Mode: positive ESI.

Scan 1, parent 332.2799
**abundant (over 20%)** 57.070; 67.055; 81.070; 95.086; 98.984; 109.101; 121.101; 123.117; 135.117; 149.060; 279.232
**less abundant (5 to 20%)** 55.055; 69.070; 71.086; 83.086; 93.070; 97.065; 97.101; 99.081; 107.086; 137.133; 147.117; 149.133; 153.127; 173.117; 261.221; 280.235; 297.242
C18H38NO4+; most likely C18H34O4 as [M+NH4]+. No structure assigned. (p = 0.96). Retention 286 s.
Assigned peaks: 55.055 = C4H7+; 57.070 = C4H9+; 67.055 = C5H7+; 69.070 = C5H9+; 71.086 = C5H11+; 81.070 = C6H9+; 83.086 = C6H11+; 93.070 = C7H9+; 95.086 = C7H11+; 97.065 = C6H9O+; 97.101 = C7H13+; 99.081 = C6H11O+; 107.086 = C8H11+; 109.101 = C8H13+; 121.101 = C9H13+; 123.117 = C9H15+; 135.117 = C10H15+; 137.133 = C10H17+; 147.117 = C11H15+; 149.133 = C11H17+; 153.127 = C10H17O+; 173.117 = C9H17O3+; 261.221 = C18H29O+ loss of H9NO3; 279.232 = C18H31O2+ loss of 2 H2O + NH3; 297.242 = C18H33O3+ loss of H2O + NH3

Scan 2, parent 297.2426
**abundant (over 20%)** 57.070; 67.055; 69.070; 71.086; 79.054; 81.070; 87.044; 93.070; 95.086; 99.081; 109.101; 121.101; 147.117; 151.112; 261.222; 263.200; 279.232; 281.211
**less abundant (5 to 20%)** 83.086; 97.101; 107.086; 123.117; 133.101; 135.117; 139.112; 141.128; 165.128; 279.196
Ion formula C18H33O3+; adduct and structure open. (p = 1.00). Retention 294 s.
Assigned peaks: 57.070 = C4H9+; 67.055 = C5H7+; 69.070 = C5H9+; 71.086 = C5H11+; 79.054 = C6H7+; 81.070 = C6H9+; 83.086 = C6H11+; 87.044 = C4H7O2+; 93.070 = C7H9+; 95.086 = C7H11+; 97.101 = C7H13+; 99.081 = C6H11O+; 107.086 = C8H11+; 109.101 = C8H13+; 121.101 = C9H13+; 123.117 = C9H15+; 133.101 = C10H13+; 135.117 = C10H15+; 139.112 = C9H15O+; 141.128 = C9H17O+; 147.117 = C11H15+; 151.112 = C10H15O+; 165.128 = C11H17O+; 261.222 = C18H29O+ loss of 2 H2O; 263.200 = C17H27O2+ loss of CH6O; 279.232 = C18H31O2+ loss of H2O; 281.211 = C17H29O3+ loss of CH4

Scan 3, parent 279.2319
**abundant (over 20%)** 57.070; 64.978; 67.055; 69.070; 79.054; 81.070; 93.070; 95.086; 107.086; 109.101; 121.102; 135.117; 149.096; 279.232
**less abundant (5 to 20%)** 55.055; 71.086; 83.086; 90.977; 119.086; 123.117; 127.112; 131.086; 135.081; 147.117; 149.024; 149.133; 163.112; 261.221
Ion formula C18H31O2+; adduct and structure open. Likely class: Fatty Acyls. (p = 1.00). Retention 291 s.
Assigned peaks: 55.055 = C4H7+; 57.070 = C4H9+; 67.055 = C5H7+; 69.070 = C5H9+; 71.086 = C5H11+; 79.054 = C6H7+; 81.070 = C6H9+; 83.086 = C6H11+; 93.070 = C7H9+; 95.086 = C7H11+; 107.086 = C8H11+; 109.101 = C8H13+; 119.086 = C9H11+; 121.102 = C9H13+; 123.117 = C9H15+; 127.112 = C8H15O+; 131.086 = C10H11+; 135.081 = C9H11O+; 135.117 = C10H15+; 147.117 = C11H15+; 149.096 = C10H13O+; 149.133 = C11H17+; 163.112 = C11H15O+; 261.221 = C18H29O+ loss of H2O; 279.232 = C18H31O2+ precursor

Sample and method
Organism: Homo sapiens
MS platform: Q Exactive
Study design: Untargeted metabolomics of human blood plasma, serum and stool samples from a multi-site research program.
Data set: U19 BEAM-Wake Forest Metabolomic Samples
